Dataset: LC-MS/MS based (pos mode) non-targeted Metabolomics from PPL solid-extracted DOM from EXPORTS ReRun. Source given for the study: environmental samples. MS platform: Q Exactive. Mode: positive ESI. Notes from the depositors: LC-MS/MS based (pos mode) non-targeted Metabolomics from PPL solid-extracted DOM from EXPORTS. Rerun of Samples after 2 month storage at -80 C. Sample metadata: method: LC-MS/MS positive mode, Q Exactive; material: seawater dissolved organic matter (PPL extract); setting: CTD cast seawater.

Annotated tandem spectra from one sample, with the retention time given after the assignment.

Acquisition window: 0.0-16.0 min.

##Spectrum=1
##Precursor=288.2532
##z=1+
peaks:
moz=88.076 | y=100 | ion=C4H10NO+; moz=227.200 | y=41 | ion=C14H27O2+ (loss of C2H7NO); moz=106.087 | y=21 | ion=C4H12NO2+;
moz=70.066 | y=17 | ion=C4H8N+; moz=288.253 | y=9 | ion=C16H34NO3+ precursor; moz=57.071 | y=5
$$$$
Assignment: [M+H]+ of Lauryl diethanolamide (C16H33NO3); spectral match. CCCCCCCCCCCC(=O)N(CCO)CCO Chain isomers are possible. Belongs to Lipids and lipid-like molecules / Fatty Acyls. RT = 7.4 min

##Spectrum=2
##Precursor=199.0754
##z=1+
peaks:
moz=181.065 | y=100 | ion=C13H9O+ (loss of H2O); moz=74.097 | y=24; moz=153.070 | y=22 | ion=C12H9+ (loss of CH2O2);
moz=100.076 | y=6; moz=69.070 | y=5
$$$$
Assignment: Ion C13H11O2+, likely [M+H]+ of C13H10O2; structure open. (p = 0.99). RT = 7.3 min.
Possible structures for C13H10O2 [M+H]+ (probability): Xanthydrol, OC1c2ccccc2Oc2ccccc21 5% | 4-phenylbenzoic-acid, O=C(O)c1ccc(-c2ccccc2)cc1 4% | 2-phenylbenzoic acid, O=C(O)c1ccccc1-c1ccccc1 3% | not listed 88%

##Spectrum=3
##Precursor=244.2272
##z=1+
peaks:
moz=69.071 | y=100 | ion=C5H9+; moz=83.086 | y=62 | ion=C6H11+; moz=191.179 | y=55 | ion=C14H23+ (loss of 2 H2O + NH3);
moz=97.102 | y=47 | ion=C7H13+; moz=57.071 | y=44 | ion=C4H9+; moz=135.117 | y=42;
moz=121.101 | y=38 | ion=C9H13+; moz=95.086 | y=36 | ion=C7H11+; moz=81.070 | y=34 | ion=C6H9+;
moz=55.055 | y=31 | ion=C4H7+; moz=109.101 | y=31 | ion=C8H13+; moz=209.190 | y=27 | ion=C14H25O+ (loss of H2O + NH3);
moz=71.086 | y=26 | ion=C5H11+; moz=107.086 | y=23 | ion=C8H11+
$$$$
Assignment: Ion C14H30NO2+, likely [M+H]+ of C14H29NO2; structure open. (p = 0.82). RT = 7.7 min

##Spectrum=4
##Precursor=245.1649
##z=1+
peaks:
moz=136.076 | y=100 | ion=C8H10NO+; moz=119.049 | y=77 | ion=C8H7O+; moz=93.070 | y=39 | ion=C7H9+;
moz=245.165 | y=22 | ion=C15H21N2O+ precursor; moz=176.107 | y=17 | ion=C11H14NO+ (loss of C4H7N); moz=157.102 | y=13 | ion=C12H13+ (loss of C3H8N2O);
moz=199.111 | y=11; moz=185.132 | y=9 | ion=C14H17+ (loss of CH4N2O); moz=199.148 | y=9;
moz=171.117 | y=8 | ion=C13H15+ (loss of C2H6N2O); moz=185.096 | y=7 | ion=C13H13O+ (loss of C2H8N2); moz=227.107 | y=7;
moz=159.117 | y=5 | ion=C12H15+ (loss of C3H6N2O); moz=143.086 | y=5 | ion=C11H11+
$$$$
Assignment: Ion formula C15H21N2O+; adduct and structure open. (p = 0.91). RT = 7.3 min

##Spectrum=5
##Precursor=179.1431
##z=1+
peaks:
moz=179.143 | y=100 | ion=C12H19O+ precursor; moz=161.132 | y=72 | ion=C12H17+ (loss of H2O); moz=81.070 | y=63 | ion=C6H9+ (loss of C6H10O);
moz=95.086 | y=52 | ion=C7H11+ (loss of C5H8O); moz=133.101 | y=49 | ion=C10H13+ (loss of C2H6O); moz=119.086 | y=48 | ion=C9H11+ (loss of C3H8O);
moz=105.070 | y=38 | ion=C8H9+ (loss of C4H10O); moz=135.117 | y=34 | ion=C10H15+ (loss of C2H4O); moz=93.070 | y=32 | ion=C7H9+ (loss of C5H10O);
moz=97.065 | y=28 | ion=C6H9O+ (loss of C6H10); moz=67.055 | y=25 | ion=C5H7+; moz=91.055 | y=24 | ion=C7H7+ (loss of C5H12O);
moz=155.933 | y=20; moz=79.055 | y=19 | ion=C6H7+
$$$$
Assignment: Ion formula C12H19O+; adduct and structure open. (p = 1.00). RT = 7.9 min.
Possible structures for C12H18O [M+H]+ (probability): 2-(cyclohexen-1-yl)cyclohexan-1-one, O=C1CCCCC1C1=CCCCC1 11% | not listed 89%

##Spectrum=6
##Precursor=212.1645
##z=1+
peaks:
moz=166.159 | y=100 | ion=C11H20N+ (loss of CH2O2); moz=212.164 | y=98 | ion=C12H22NO2+ precursor; moz=149.133 | y=85 | ion=C11H17+ (loss of CH5NO2);
moz=83.086 | y=84 | ion=C6H11+; moz=69.071 | y=77 | ion=C5H9+; moz=81.070 | y=48 | ion=C6H9+;
moz=93.070 | y=42 | ion=C7H9+; moz=167.143 | y=32 | ion=C11H19O+ (loss of CH3NO); moz=67.055 | y=31 | ion=C5H7+;
moz=107.086 | y=27 | ion=C8H11+; moz=111.081 | y=22 | ion=C7H11O+; moz=95.086 | y=20 | ion=C7H11+;
moz=55.055 | y=19 | ion=C4H7+; moz=97.065 | y=19 | ion=C6H9O+
$$$$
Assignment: Ion formula C12H22NO2+; adduct and structure open. (p = 1.00). RT = 7.6 min.
Possible structures (probability): azacyclotridecane-2,13-dione, O=C1CCCCCCCCCCC(=O)N1 as [M+H]+ 16% | 12-amino-12-oxododecanoic acid, NC(=O)CCCCCCCCCCC(=O)O as [M+H-H2O]+ (in silico) 9% | not listed 75%

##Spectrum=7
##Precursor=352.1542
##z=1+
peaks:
moz=181.065 | y=100 | ion=C13H9O+; moz=74.097 | y=25 | ion=C4H12N+; moz=218.163 | y=21;
moz=303.325 | y=6; moz=267.098 | y=4
$$$$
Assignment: Ion formula C21H22NO4+; adduct and structure open. (p = 0.97). RT = 7.9 min

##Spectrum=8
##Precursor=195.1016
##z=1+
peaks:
moz=57.071 | y=100 | ion=C4H9+; moz=195.101 | y=45 | ion=C11H15O3+ precursor; moz=139.039 | y=22 | ion=C7H7O3+ (loss of C4H8);
moz=149.096 | y=11 | ion=C10H13O+ (loss of CH2O2); moz=93.070 | y=9 | ion=C7H9+; moz=135.117 | y=9;
moz=111.044 | y=7 | ion=C6H7O2+ (loss of C5H8O); moz=107.086 | y=7 | ion=C8H11+ (loss of C3H4O3); moz=121.101 | y=7 | ion=C9H13+ (loss of C2H2O3);
moz=139.051 | y=6; moz=138.067 | y=6; moz=69.071 | y=6 | ion=C5H9+;
moz=167.086 | y=5; moz=67.055 | y=5 | ion=C5H7+
$$$$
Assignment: Ion C11H15O3+, likely [M+H]+ of C11H14O3; structure open. (p = 0.93). RT = 7.7 min

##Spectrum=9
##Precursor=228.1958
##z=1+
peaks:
moz=95.086 | y=100 | ion=C7H11+; moz=109.101 | y=56 | ion=C8H13+; moz=81.070 | y=47 | ion=C6H9+;
moz=83.086 | y=43 | ion=C6H11+; moz=67.055 | y=36 | ion=C5H7+; moz=175.148 | y=34 | ion=C13H19+ (loss of 2 H2O + NH3);
moz=97.102 | y=24 | ion=C7H13+; moz=69.071 | y=23 | ion=C5H9+; moz=55.055 | y=23 | ion=C4H7+;
moz=133.101 | y=14 | ion=C10H13+ (loss of C3H13NO2); moz=193.159 | y=13 | ion=C13H21O+ (loss of H2O + NH3); moz=93.070 | y=11 | ion=C7H9+;
moz=119.086 | y=11 | ion=C9H11+; moz=123.117 | y=8 | ion=C9H15+
$$$$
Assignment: Ion formula C13H26NO2+; adduct and structure open. Likely class: Fatty Acyls. (p = 1.00). RT = 7.5 min

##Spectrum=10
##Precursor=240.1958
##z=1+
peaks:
moz=95.086 | y=100 | ion=C7H11+; moz=111.044 | y=96 | ion=C6H7O2+; moz=130.159 | y=84;
moz=81.071 | y=72 | ion=C6H9+; moz=69.071 | y=47 | ion=C5H9+; moz=83.086 | y=42 | ion=C6H11+;
moz=121.101 | y=34 | ion=C9H13+; moz=97.102 | y=32 | ion=C7H13+; moz=67.055 | y=30 | ion=C5H7+;
moz=109.101 | y=29 | ion=C8H13+; moz=240.196 | y=28 | ion=C14H26NO2+ precursor; moz=55.055 | y=20 | ion=C4H7+;
moz=107.086 | y=20 | ion=C8H11+; moz=57.070 | y=17 | ion=C4H9+
$$$$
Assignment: Ion formula C14H26NO2+; adduct and structure open. (p = 0.99). RT = 7.9 min

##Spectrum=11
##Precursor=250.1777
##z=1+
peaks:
moz=250.177 | y=100 | ion=C13H25NNaO2+ precursor; moz=58.066 | y=79 | ion=C3H8N+; moz=86.061 | y=37 | ion=C4H8NO+;
moz=218.820 | y=30; moz=223.180 | y=9; moz=97.065 | y=7 | ion=C6H9O+;
moz=202.069 | y=6; moz=52.069 | y=6; moz=134.043 | y=6;
moz=133.101 | y=6 | ion=C10H13+; moz=181.876 | y=5; moz=203.939 | y=5
$$$$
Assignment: Ion formula C13H25NNaO2+; adduct and structure open. This ion alone may not settle the call. (p = 0.97). RT = 7.5 min

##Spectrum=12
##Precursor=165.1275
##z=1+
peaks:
moz=165.127 | y=100 | ion=C11H17O+ precursor; moz=109.065 | y=29 | ion=C7H9O+ (loss of C4H8); moz=81.070 | y=22 | ion=C6H9+ (loss of C5H8O);
moz=105.070 | y=14 | ion=C8H9+ (loss of C3H8O); moz=121.102 | y=13 | ion=C9H13+ (loss of C2H4O); moz=95.086 | y=12 | ion=C7H11+ (loss of C4H6O);
moz=69.034 | y=11 | ion=C4H5O+ (loss of C7H12); moz=119.086 | y=10 | ion=C9H11+ (loss of C2H6O); moz=147.117 | y=8 | ion=C11H15+ (loss of H2O);
moz=93.070 | y=7 | ion=C7H9+ (loss of C4H8O); moz=69.070 | y=7 | ion=C5H9+ (loss of C6H8O); moz=109.101 | y=7 | ion=C8H13+ (loss of C3H4O);
moz=55.055 | y=6 | ion=C4H7+; moz=141.979 | y=6
$$$$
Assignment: Ion formula C11H17O+; adduct and structure open. (p = 1.00). RT = 8.0 min

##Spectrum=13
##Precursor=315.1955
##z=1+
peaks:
moz=315.195 | y=100 | ion=C20H27O3+ precursor; moz=297.185 | y=33 | ion=C20H25O2+ (loss of H2O); moz=269.153 | y=9;
moz=251.179 | y=9 | ion=C19H23+ (loss of CH2O2 + H2O); moz=255.138 | y=8; moz=195.116 | y=8;
moz=297.149 | y=8; moz=209.132 | y=8 | ion=C16H17+; moz=269.187 | y=8;
moz=159.117 | y=7 | ion=C12H15+; moz=157.101 | y=7 | ion=C12H13+; moz=241.123 | y=7 | ion=C16H17O2+ (loss of C4H10O);
moz=223.149 | y=6 | ion=C17H19+ (loss of C3H8O3); moz=183.117 | y=6 | ion=C14H15+
$$$$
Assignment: Ion formula C20H27O3+; adduct and structure open. (p = 1.00). RT = 8.1 min

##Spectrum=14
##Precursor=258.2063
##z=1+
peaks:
moz=240.196 | y=100 | ion=C14H26NO2+ (loss of H2O); moz=194.190 | y=41 | ion=C13H24N+ (loss of CH2O2 + H2O); moz=95.086 | y=30 | ion=C7H11+;
moz=177.164 | y=21 | ion=C13H21+ (loss of CH7NO3); moz=121.101 | y=21 | ion=C9H13+; moz=83.086 | y=18 | ion=C6H11+;
moz=81.070 | y=17 | ion=C6H9+; moz=69.070 | y=16 | ion=C5H9+; moz=97.102 | y=16 | ion=C7H13+;
moz=67.055 | y=11 | ion=C5H7+; moz=135.117 | y=10 | ion=C10H15+; moz=138.128 | y=10 | ion=C9H16N+;
moz=109.102 | y=9 | ion=C8H13+; moz=107.086 | y=9 | ion=C8H11+
$$$$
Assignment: Ion C14H28NO3+, likely [M+H]+ of C14H27NO3; structure open. Likely class: Fatty Acyls. (p = 0.98). RT = 7.5 min.
Possible structures for C14H27NO3 [M+H]+ (probability): 14-amino-14-oxotetradecanoic acid, NC(=O)CCCCCCCCCCCCC(=O)O (in silico) 12% | 14-amino-7-oxotetradecanoic acid, NCCCCCCCC(=O)CCCCCC(=O)O 6% | not listed 82%

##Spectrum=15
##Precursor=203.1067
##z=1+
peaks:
moz=161.096 | y=100 | ion=C11H13O+ (loss of C2H2O); moz=203.107 | y=65 | ion=C13H15O2+ precursor; moz=77.006 | y=18;
moz=83.086 | y=16 | ion=C6H11+; moz=119.086 | y=14 | ion=C9H11+ (loss of C4H4O2); moz=97.102 | y=14;
moz=69.071 | y=13 | ion=C5H9+; moz=55.055 | y=11 | ion=C4H7+; moz=157.101 | y=11 | ion=C12H13+ (loss of CH2O2);
moz=57.071 | y=9 | ion=C4H9+; moz=71.086 | y=8 | ion=C5H11+; moz=62.991 | y=7;
moz=143.086 | y=7 | ion=C11H11+ (loss of C2H4O2); moz=105.037 | y=6
$$$$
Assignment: Ion formula C13H15O2+; adduct and structure open. (p = 1.00). RT = 7.3 min

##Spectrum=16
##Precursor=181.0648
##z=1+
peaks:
moz=181.065 | y=100 | ion=C13H9O+ precursor; moz=153.070 | y=75 | ion=C12H9+ (loss of CO); moz=152.062 | y=11 | ion=C12H8+•
$$$$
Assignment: Ion formula C13H9O+; adduct and structure open. (p = 1.00). RT = 7.6 min

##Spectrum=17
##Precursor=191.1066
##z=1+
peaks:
moz=145.101 | y=100 | ion=C11H13+ (loss of CH2O2); moz=173.096 | y=45 | ion=C12H13O+ (loss of H2O); moz=167.977 | y=34;
moz=131.086 | y=30 | ion=C10H11+ (loss of C2H4O2); moz=191.107 | y=27 | ion=C12H15O2+ precursor; moz=139.982 | y=21;
moz=109.065 | y=13 | ion=C7H9O+ (loss of C5H6O); moz=116.966 | y=11; moz=105.070 | y=10 | ion=C8H9+ (loss of C4H6O2);
moz=117.070 | y=9 | ion=C9H9+ (loss of C3H6O2); moz=149.096 | y=6 | ion=C10H13O+ (loss of C2H2O); moz=154.969 | y=6;
moz=163.075 | y=5 | ion=C10H11O2+ (loss of C2H4); moz=121.102 | y=5 | ion=C9H13+ (loss of C3H2O2)
$$$$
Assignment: Ion formula C12H15O2+; adduct and structure open. (p = 1.00). RT = 7.8 min.
Possible structures for C12H14O2 [M+H]+ (probability): Ligustilide, CCCC=C1OC(=O)C2=C1CCC=C2 14% | not listed 86%

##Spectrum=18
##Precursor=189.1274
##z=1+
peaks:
moz=189.127 | y=100 | ion=C13H17O+ precursor; moz=174.104 | y=23 | ion=C12H14O+•; moz=119.086 | y=14 | ion=C9H11+ (loss of C4H6O);
moz=133.101 | y=11 | ion=C10H13+ (loss of C3H4O); moz=147.080 | y=11 | ion=C10H11O+ (loss of C3H6); moz=147.117 | y=9 | ion=C11H15+ (loss of C2H2O);
moz=161.096 | y=9 | ion=C11H13O+ (loss of C2H4); moz=143.085 | y=9 | ion=C11H11+ (loss of C2H6O); moz=105.070 | y=8 | ion=C8H9+ (loss of C5H8O);
moz=171.116 | y=8 | ion=C13H15+ (loss of H2O); moz=161.132 | y=7 | ion=C12H17+ (loss of CO); moz=145.101 | y=6 | ion=C11H13+ (loss of C2H4O);
moz=165.982 | y=6; moz=160.089 | y=5 | ion=C11H12O+•
$$$$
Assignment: Ion formula C13H17O+; adduct and structure open. (p = 1.00). RT = 8.2 min

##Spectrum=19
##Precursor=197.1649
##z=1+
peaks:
moz=112.076 | y=100 | ion=C6H10NO+ (loss of C5H11N); moz=197.165 | y=19 | ion=C11H21N2O+ precursor; moz=69.071 | y=14 | ion=C5H9+;
moz=169.101 | y=5
$$$$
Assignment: Ion formula C11H21N2O+; adduct and structure open. (p = 0.99). RT = 7.2 min

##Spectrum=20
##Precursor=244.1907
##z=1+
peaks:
moz=212.164 | y=100 | ion=C12H22NO2+ (loss of CH4O); moz=149.132 | y=50 | ion=C11H17+ (loss of C2H9NO3); moz=166.159 | y=34 | ion=C11H20N+ (loss of C2H6O3);
moz=83.086 | y=23 | ion=C6H11+; moz=167.143 | y=22 | ion=C11H19O+ (loss of C2H7NO2); moz=69.070 | y=19 | ion=C5H9+;
moz=81.070 | y=17 | ion=C6H9+; moz=93.070 | y=15 | ion=C7H9+; moz=107.086 | y=12 | ion=C8H11+;
moz=184.170 | y=10 | ion=C11H22NO+ (loss of C2H4O2); moz=67.055 | y=9 | ion=C5H7+; moz=97.065 | y=9 | ion=C6H9O+;
moz=159.117 | y=9 | ion=C12H15+ (loss of CH11NO3); moz=95.086 | y=8 | ion=C7H11+
$$$$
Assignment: Ion C13H26NO3+, likely [M+H]+ of C13H25NO3; structure open. Likely class: Fatty Acyls. (p = 0.98). RT = 7.6 min

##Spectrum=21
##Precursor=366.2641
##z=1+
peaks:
moz=106.087 | y=100 | ion=C4H12NO2+; moz=88.076 | y=68 | ion=C4H10NO+; moz=74.097 | y=57 | ion=C4H12N+;
moz=219.175 | y=48 | ion=C15H23O+; moz=310.200 | y=34; moz=59.050 | y=18 | ion=C3H7O+;
moz=70.066 | y=10 | ion=C4H8N+; moz=163.113 | y=9 | ion=C11H15O+; moz=57.071 | y=7 | ion=C4H9+;
moz=207.072 | y=5; moz=117.091 | y=4 | ion=C6H13O2+
$$$$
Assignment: Ion C21H36NO4+, likely [M+H]+ of C21H35NO4; structure open. Likely class: Benzene and substituted derivatives. (p = 0.99). RT = 8.0 min.
Possible structures for C21H35NO4 [M+H]+ (probability): CC(C)(C)c1cc(CCC(=O)N(CCO)CCO)cc(C(C)(C)C)c1O 45% | not listed 55%

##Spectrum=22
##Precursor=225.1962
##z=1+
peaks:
moz=225.196 | y=100 | ion=C13H25N2O+ precursor; moz=100.113 | y=59 | ion=C6H14N+ from *NC1CCCCC1; moz=143.118 | y=18 | ion=C7H15N2O+ from *NC(=O)NC1CCCCC1;
moz=83.086 | y=17 | ion=C6H11+ from *C1CCCCC1; moz=61.040 | y=14; moz=55.055 | y=6 | ion=C4H7+;
moz=183.116 | y=6; moz=197.133 | y=5; moz=210.104 | y=5;
moz=81.070 | y=5 | ion=C6H9+; moz=57.071 | y=4 | ion=C4H9+; moz=190.063 | y=4;
moz=197.097 | y=4; moz=69.071 | y=4 | ion=C5H9+
$$$$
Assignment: Best structure, with high confidence: Dicyclohexylurea, O=C(NC1CCCCC1)NC1CCCCC1 (C13H24N2O, [M+H]+). Likely class: Organic carbonic acids and derivatives. (p = 0.96). RT = 7.9 min.
Possible structures for C13H24N2O [M+H]+ (probability): Dicyclohexylurea, O=C(NC1CCCCC1)NC1CCCCC1 96% | not listed 4%

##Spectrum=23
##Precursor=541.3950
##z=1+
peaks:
moz=59.050 | y=100 | ion=C3H7O+; moz=117.091 | y=16 | ion=C6H13O2+; moz=74.097 | y=11;
moz=57.034 | y=6 | ion=C3H5O+; moz=219.043 | y=6
$$$$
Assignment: [M+H]+ of PPG (9) (C27H56O10); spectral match. CC(O)COC(C)COC(C)COC(C)COC(C)COC(C)COC(C)COC(C)COC(C)CO. RT = 7.5 min

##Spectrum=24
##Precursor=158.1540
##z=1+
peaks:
moz=158.154 | y=100 | ion=C9H20NO+ precursor; moz=88.076 | y=32 | ion=C4H10NO+ (loss of C5H10); moz=102.092 | y=18 | ion=C5H12NO+ (loss of C4H8);
moz=57.071 | y=11 | ion=C4H9+; moz=74.061 | y=9 | ion=C3H8NO+ (loss of C6H12); moz=71.086 | y=5 | ion=C5H11+ (loss of C4H9NO);
moz=55.935 | y=3; moz=125.003 | y=3; moz=116.107 | y=2 | ion=C6H14NO+ (loss of C3H6);
moz=128.951 | y=2; moz=71.050 | y=2 | ion=C4H7O+ (loss of C5H13N); moz=146.961 | y=1;
moz=69.070 | y=1 | ion=C5H9+ (loss of C4H11NO)
$$$$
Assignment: Ion C9H20NO+, likely [M+H]+ of C9H19NO; structure open. (p = 0.99). RT = 7.2 min.
Possible structures for C9H19NO [M+H]+ (probability): Nonanamide, CCCCCCCCC(N)=O 32% | not listed 68%

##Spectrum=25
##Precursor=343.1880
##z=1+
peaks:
moz=57.071 | y=100 | ion=C4H9+; moz=98.985 | y=38 | ion=H4O4P+; moz=55.055 | y=33 | ion=C4H7+;
moz=101.097 | y=28 | ion=C6H13O+; moz=143.011 | y=26 | ion=C2H8O5P+; moz=83.086 | y=18 | ion=C6H11+;
moz=125.000 | y=11 | ion=C2H6O4P+; moz=74.097 | y=9; moz=243.099 | y=9;
moz=199.073 | y=7 | ion=C6H16O5P+; moz=269.152 | y=6 | ion=C11H26O5P+ (loss of C3H6O2); moz=59.050 | y=5 | ion=C3H7O+;
moz=297.148 | y=5; moz=209.132 | y=5
$$$$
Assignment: Ion C14H32O7P+, likely [M+H]+ of C14H31O7P; structure open. Likely class: Organic phosphoric acids and derivatives. (p = 0.98). RT = 7.4 min.
Possible structures for C14H31O7P [M+H]+ (probability): bis(2-butoxyethyl) 2-hydroxyethyl phosphate, CCCCOCCOP(=O)(OCCO)OCCOCCCC 24% | CCCCOCCOCCOP(=O)(O)OCCOCCCC (in silico) 5% | not listed 71%

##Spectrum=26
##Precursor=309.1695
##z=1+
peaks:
moz=309.171 | y=100 | ion=C17H25O5+ precursor; moz=101.024 | y=30 | ion=C4H5O3+; moz=121.101 | y=16 | ion=C9H13+;
moz=263.164 | y=11 | ion=C16H23O3+ (loss of CH2O2); moz=291.159 | y=9 | ion=C17H23O4+ (loss of H2O); moz=163.148 | y=7 | ion=C12H19+;
moz=185.132 | y=7 | ion=C14H17+; moz=207.100 | y=7; moz=57.071 | y=7 | ion=C4H9+;
moz=59.050 | y=6 | ion=C3H7O+; moz=107.086 | y=6 | ion=C8H11+; moz=245.152 | y=6;
moz=161.096 | y=5 | ion=C11H13O+; moz=189.090 | y=5
$$$$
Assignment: Ion formula C17H25O5+; adduct and structure open. (p = 0.91). RT = 8.2 min.
Possible structures for C17H24O5 [M+H]+ (probability): CC(=O)C1=C(C)C2CCC(C)C3CCC4(C)OOC23C(O1)O4 24% | C=CCC1C(=O)OC2OC3(C)CCC4C(C)CCC1C24OO3 6% | not listed 70%

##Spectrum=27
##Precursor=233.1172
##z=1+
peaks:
moz=149.060 | y=100 | ion=C9H9O2+ (loss of C5H8O); moz=205.122 | y=66 | ion=C13H17O2+ (loss of CO); moz=121.029 | y=24 | ion=C7H5O2+;
moz=69.034 | y=21 | ion=C4H5O+; moz=233.116 | y=17 | ion=C14H17O3+ precursor; moz=83.050 | y=9 | ion=C5H7O+;
moz=145.101 | y=7 | ion=C11H13+ (loss of C3H4O3); moz=177.091 | y=7 | ion=C11H13O2+ (loss of C3H4O); moz=173.133 | y=6;
moz=173.096 | y=6 | ion=C12H13O+ (loss of C2H4O2); moz=187.111 | y=6; moz=159.117 | y=5 | ion=C12H15+ (loss of C2H2O3);
moz=215.106 | y=5; moz=147.117 | y=4 | ion=C11H15+ (loss of C3H2O3)
$$$$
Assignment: Ion formula C14H17O3+; adduct and structure open. Likely class: Organooxygen compounds. (p = 1.00). RT = 7.3 min

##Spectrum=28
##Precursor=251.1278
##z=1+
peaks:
moz=149.060 | y=100 | ion=C9H9O2+; moz=205.122 | y=85 | ion=C13H17O2+ (loss of CH2O2); moz=233.117 | y=59;
moz=69.034 | y=23 | ion=C4H5O+; moz=121.029 | y=15 | ion=C7H5O2+; moz=95.086 | y=12 | ion=C7H11+;
moz=59.050 | y=12 | ion=C3H7O+; moz=205.158 | y=10; moz=107.086 | y=8 | ion=C8H11+;
moz=191.107 | y=7 | ion=C12H15O2+ (loss of C2H4O2); moz=81.070 | y=6 | ion=C6H9+; moz=205.101 | y=6;
moz=135.117 | y=6 | ion=C10H15+; moz=145.101 | y=6 | ion=C11H13+
$$$$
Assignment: Ion C14H19O4+, likely [M+H]+ of C14H18O4; structure open. Likely class: Organooxygen compounds. (p = 0.94). RT = 7.4 min.
Possible structures for C14H18O4 [M+H]+ (probability): 5-(4-ethoxyphenyl)-3-methyl-5-oxopentanoic acid, CCOc1ccc(C(=O)CC(C)CC(=O)O)cc1 22% | 6-(4-ethoxyphenyl)-6-oxohexanoic acid, CCOc1ccc(C(=O)CCCCC(=O)O)cc1 17% | not listed 61%
